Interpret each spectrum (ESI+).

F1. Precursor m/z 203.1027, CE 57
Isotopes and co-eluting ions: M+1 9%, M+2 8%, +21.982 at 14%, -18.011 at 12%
52.9841(54)|53.8941(40)|86.0605(980) [C4H8NO+]|86.0967(86) [C5H12N+]|90.0554(479) [C3H8NO2+]|104.8759(48)|114.0553(1000) [C5H8NO2+ (loss of C3H7NO2)]|121.0761(186) [C7H9N2+ (loss of CH6O4)]|129.9838(47)|130.0653(44)|161.0919(65) [C6H13N2O3+ (loss of C2H2O)]|175.0958(128)|183.9619(41)
Which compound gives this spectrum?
Ion C8H15N2O4+, likely [M+H]+ of C8H14N2O4; structure open. Class: Carboxylic acids and derivatives. (p = 0.97). RT = 2.0 min.
Ranked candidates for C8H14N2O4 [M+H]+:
  2-[[(2S)-2-acetamidopropanoyl]amino]propanoic acid, CC(=O)NC(C)C(=O)NC(C)C(=O)O, p=0.51
  none of these, p=0.49

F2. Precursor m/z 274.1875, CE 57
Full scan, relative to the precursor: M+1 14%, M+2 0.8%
60.0562(114)|70.0657(1000) [C4H8N+]|72.0814(44) [C4H10N+]|98.0605(27) [C5H8NO+]|112.0872(74) [C5H10N3+]|116.0711(21) [C5H10NO2+]|175.1191(111) [C6H15N4O2+ (loss of C5H9NO)]|215.1391(31) [C10H19N2O3+ (loss of CH5N3)]|257.1608(55) [C11H21N4O3+ (loss of NH3)]|274.1873(934) [C11H24N5O3+ (precursor)]
What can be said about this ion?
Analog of 2-(2-amino-5-carbamimidamidopentanamido)-3-methylpentanoic acid (CCC(C)C(NC(=O)C(N)CCCN=C(N)N)C(=O)O); mass difference -14.0157, -CH2. 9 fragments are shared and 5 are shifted. So [M+H]+ of C11H23N5O3. Reads as one CH2 fewer (demethylated form or lower homolog). The formula is firmer than the structure. RT = 2.9 min

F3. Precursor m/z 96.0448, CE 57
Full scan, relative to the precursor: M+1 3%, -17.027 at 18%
68.0500(69) [C4H6N+ (loss of CO)]|78.0344(7) [C5H4N+ (loss of H2O)]|96.0448(1000) [C5H6NO+ (precursor)]
Identity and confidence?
Ion formula C5H6NO+; adduct and structure open. Possibly formed in the source. (p = 1.00). RT = 0.5 min

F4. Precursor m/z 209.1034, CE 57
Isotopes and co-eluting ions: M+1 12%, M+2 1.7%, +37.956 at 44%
72.9883(23)|81.0452(95) [C4H5N2+]|82.0530(225)|83.0607(113) [C4H7N2+]|93.0452(85) [C5H5N2+]|95.0609(59) [C5H7N2+]|110.0716(524) [C5H8N3+ (loss of C4H5NO2)]|136.0868(185) [C7H10N3+ (loss of C2H3NO2)]|166.0611(71) [C7H8N3O2+ (loss of C2H5N)]|179.0522(21)|181.1086(178) [C8H13N4O+ (loss of CO)]|192.0773(58) [C9H10N3O2+ (loss of NH3)]|198.0063(29)|209.1036(1000) [C9H13N4O2+ (precursor)]
Identity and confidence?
Ion C9H13N4O2+, likely [M+H]+ of C9H12N4O2; structure open. (p = 0.95). RT = 2.3 min.
Ranked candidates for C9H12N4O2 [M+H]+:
  3-(1H-imidazol-5-ylmethyl)-6-methylpiperazine-2,5-dione, CC1NC(=O)C(Cc2cnc[nH]2)NC1=O (in silico), p=0.15
  CC1N=C(C(N)Cc2cnc[nH]2)OC1=O (in silico), p=0.03
  none of these, p=0.82

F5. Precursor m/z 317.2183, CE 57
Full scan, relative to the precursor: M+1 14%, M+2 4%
56.0501(96) [C3H6N+]|67.0548(23)|69.0704(34)|70.0656(30)|72.0812(23)|75.0559(33)|84.0812(1000) [C5H10N+]|86.0968(210) [C5H12N+]|101.1077(21)|129.1024(385) [C6H13N2O+]|130.0863(72) [C6H12NO2+]|143.1181(90) [C7H15N2O+]|147.1129(112) [C6H15N2O2+]|186.1239(91) [C8H16N3O2+]|204.1339(26)|317.2182(559) [C14H29N4O4+ (precursor)]
What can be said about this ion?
Ion C14H29N4O4+, likely [M+H]+ of C14H28N4O4; structure open. (p = 0.96). RT = 2.9 min

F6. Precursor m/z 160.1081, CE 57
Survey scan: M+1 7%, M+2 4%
53.0392(42) [C4H5+]|53.9318(12)|55.0548(261) [C4H7+]|56.0500(71) [C3H6N+]|57.0451(39) [C2H5N2+]|59.0497(61) [C3H7O+]|60.0563(120)|60.0814(38) [C3H10N+]|82.0655(72) [C5H8N+ (loss of CH6N2O2)]|83.0495(80) [C5H7O+ (loss of CH7N3O)]|86.0605(42) [C4H8NO+ (loss of C2H6N2O)]|87.0445(48) [C4H7O2+ (loss of C2H7N3)]|95.0495(52)|100.0761(418) [C5H10NO+ (loss of CH4N2O)]|101.0601(527) [C5H9O2+ (loss of CH5N3)]|105.0450(33)|114.0916(106)|118.0866(68) [C5H12NO2+ (loss of CH2N2)]|142.0966(19)|142.9962(24)|143.0818(25) [C6H11N2O2+ (loss of NH3)]|160.1083(1000) [C6H14N3O2+ (precursor)]
Annotation?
Ion C6H14N3O2+, likely [M+H]+ of C6H13N3O2; structure open. (p = 0.97). RT = 2.3 min.
Ranked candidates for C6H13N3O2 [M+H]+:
  delta-guanidinovaleric acid, N=C(N)NCCCCC(=O)O, p=0.31
  none of these, p=0.69

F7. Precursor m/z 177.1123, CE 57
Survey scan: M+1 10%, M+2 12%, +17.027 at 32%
87.0445(1000) [C4H7O2+ (loss of C4H10O2)]
Which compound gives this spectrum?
Ion C8H17O4+, likely [M+H]+ of C8H16O4; structure open. (p = 0.99). RT = 0.4 min.
Ranked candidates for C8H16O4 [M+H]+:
  2-(2-ethoxyethoxy)ethyl acetate, CCOCCOCCOC(C)=O, p=0.46
  none of these, p=0.54

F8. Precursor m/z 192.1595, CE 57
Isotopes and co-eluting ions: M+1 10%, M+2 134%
55.0548(20) [C4H7+]|56.0500(41) [C3H6N+]|58.0657(28) [C3H8N+]|59.0498(168) [C3H7O+]|68.0499(17) [C4H6N+]|69.0704(16) [C5H9+]|70.0657(56) [C4H8N+]|74.0606(11)|79.0546(30) [C6H7+]|80.0496(14)|81.0703(29) [C6H9+]|82.0653(16) [C5H8N+]|84.0815(16)|86.0603(20)|91.0545(15)|94.0657(11) [C6H8N+ (loss of C3H14O3)]|95.0608(19)|96.0811(22) [C6H10N+ (loss of C3H12O3)]|98.0968(364) [C6H12N+ (loss of C3H10O3)]|114.0918(24) [C6H12NO+ (loss of C3H10O2)]|116.1073(104) [C6H14NO+ (loss of C3H8O2)]|120.0812(19)|138.1279(21) [C9H16N+ (loss of 3 H2O)]|146.0964(28)|156.1385(158) [C9H18NO+ (loss of 2 H2O)]|174.1490(536) [C9H20NO2+ (loss of H2O)]|192.1595(1000) [C9H22NO3+ (precursor)]
Identity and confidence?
Putatively Triisopropanolamine (C9H21NO3, [M+H]+): CC(O)CN(CC(C)O)CC(C)O. RT = 1.7 min

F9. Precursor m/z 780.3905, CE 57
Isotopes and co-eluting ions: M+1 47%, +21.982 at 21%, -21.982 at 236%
70.0655(75) [C4H8N+]|79.0319(16)|120.0815(17) [C8H10N+]|140.1517(15)|195.0882(18) [C8H11N4O2+]|285.1201(17) [C11H17N4O5+]|308.1595(45)|409.2213(187)|455.2273(77)|552.2779(106)|635.3146(18)|681.3249(37)|780.3903(1000) [C37H55N7NaO10+ (precursor)]
Best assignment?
Ion C37H55N7NaO10+, likely [M+Na]+ of C37H55N7O10; structure open. (p = 0.92). RT = 2.5 min

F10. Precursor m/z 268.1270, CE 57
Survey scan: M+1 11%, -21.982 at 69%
67.0298(7) [C3H3N2+]|67.0330(8)|70.0654(11) [C4H8N+]|84.0445(8) [C4H6NO+]|84.0811(25) [C5H10N+]|86.0968(12) [C5H12N+]|98.0213(7) [C2H5NNaO2+]|109.0767(9) [C6H9N2+]|110.0714(12) [C5H8N3+]|111.0751(7)|112.0370(19) [C3H7NNaO2+]|136.0618(37) [C4H10NO4+]|138.0162(9) [C4H5NNaO3+]|139.1229(19) [C8H15N2+]|155.0428(141) [C4H8N2NaO3+]|169.0587(32) [C5H10N2NaO3+ (loss of C5H9NO)]|197.0898(27) [C7H14N2NaO3+ (loss of C3H5NO)]|205.1343(9)|223.0423(6)|223.1441(7)|223.1798(25)|242.8868(6)|250.1188(14)|251.1022(22)|268.1270(1000) [C10H19N3NaO4+ (precursor)]
What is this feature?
Ion C10H19N3NaO4+, likely [M+Na]+ of C10H19N3O4; structure open. This ion alone may not settle the call. (p = 0.93). RT = 2.6 min

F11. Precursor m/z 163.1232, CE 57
53.0392(30) [C4H5+]|55.0548(35) [C4H7+]|57.0705(91) [C4H9+]|59.0497(6)|61.0113(7)|66.0343(11) [C4H4N+ (loss of C6H11N)]|67.0551(6) [C5H7+ (loss of C5H8N2)]|80.0500(42) [C5H6N+ (loss of C5H9N)]|83.0859(11) [C6H11+ (loss of C4H4N2)]|89.0602(85)|94.0656(10) [C6H8N+ (loss of C4H7N)]|95.0493(8)|101.0967(24)|105.0338(26)|107.0608(16) [C6H7N2+ (loss of C4H8)]|107.0706(26)|108.0685(53) [C6H8N2+•]|120.0804(5) [C8H10N+ (loss of C2H5N)]|121.0763(51) [C7H9N2+ (loss of C3H6)]|122.0840(31) [C7H10N2+•]|125.0710(9)|133.0761(16) [C8H9N2+ (loss of C2H6)]|135.0920(22) [C8H11N2+ (loss of C2H4)]|139.0867(28)|145.0766(7)|147.0920(8) [C9H11N2+ (loss of CH4)]|148.0997(8)|163.1231(1000) [C10H15N2+ (precursor)]
Which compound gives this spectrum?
Ion formula C10H15N2+; adduct and structure open. (p = 0.94). RT = 1.1 min.
Ranked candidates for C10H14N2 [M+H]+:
  CC(C)=Cc1nc(C)cnc1C (in silico), p=0.05
  3,5-dimethyl-2-(2-methylprop-1-enyl)pyrazine, CC(C)=Cc1ncc(C)nc1C, p=0.04
  CC(C)=Cc1cnc(C)c(C)n1 (in silico), p=0.03
  none of these, p=0.88

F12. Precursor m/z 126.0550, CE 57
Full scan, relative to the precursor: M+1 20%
53.0392(123) [C4H5+ (loss of C2H3NO2)]|55.0185(35) [C3H3O+ (loss of C3H5NO)]|62.0191(79)|68.0136(34) [C3H2NO+ (loss of C3H6O)]|72.9376(25)|80.0500(113) [C5H6N+ (loss of CH2O2)]|81.0338(24) [C5H5O+ (loss of CH3NO)]|84.0812(127)|98.0604(20)|108.0447(865) [C6H6NO+ (loss of H2O)]|126.0552(1000) [C6H8NO2+ (precursor)]
Annotation?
Putatively 6-(hydroxymethyl)pyridin-3-ol (C6H7NO2, [M+H]+): OCc1ccc(O)cn1 Alternative with the same formula: 3-Hydroxypyridine-2-methanol (OCc1ncccc1O). RT = 0.7 min

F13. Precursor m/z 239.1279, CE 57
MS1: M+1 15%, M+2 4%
51.0235(27)|53.0391(78) [C4H5+]|55.0548(51) [C4H7+]|57.0342(22)|57.0705(211) [C4H9+]|59.0497(624) [C3H7O+]|67.0547(104) [C5H7+]|69.0706(43) [C5H9+]|71.0860(144) [C5H11+]|79.0547(49) [C6H7+]|81.0703(72) [C6H9+]|83.0859(46) [C6H11+]|85.1018(76) [C6H13+]|90.9482(27)|91.0547(32)|95.0495(231) [C6H7O+]|95.0861(113) [C7H11+]|97.1016(37)|105.0339(1000) [C7H5O+]|109.1016(61) [C8H13+]|117.0912(50) [C6H13O2+]|123.0445(34)|123.0807(32)|163.0755(780) [C10H11O2+ (loss of C3H8O2)]|164.9845(39)
Which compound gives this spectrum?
Ion C13H19O4+, likely [M+H]+ of C13H18O4; structure open. (p = 0.92). RT = 0.4 min

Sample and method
Instrument: Thermo Q Exactive HF hybrid Orbitrap
Preparation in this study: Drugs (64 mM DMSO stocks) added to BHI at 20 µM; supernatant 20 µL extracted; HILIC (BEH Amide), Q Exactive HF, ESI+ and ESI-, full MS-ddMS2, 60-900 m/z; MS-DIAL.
Material: bacterial growth medium
Treatment: vehicle (DMSO)
Dose: 20 µM
Medium: Brain Heart Infusion
Run type: medium control
Study: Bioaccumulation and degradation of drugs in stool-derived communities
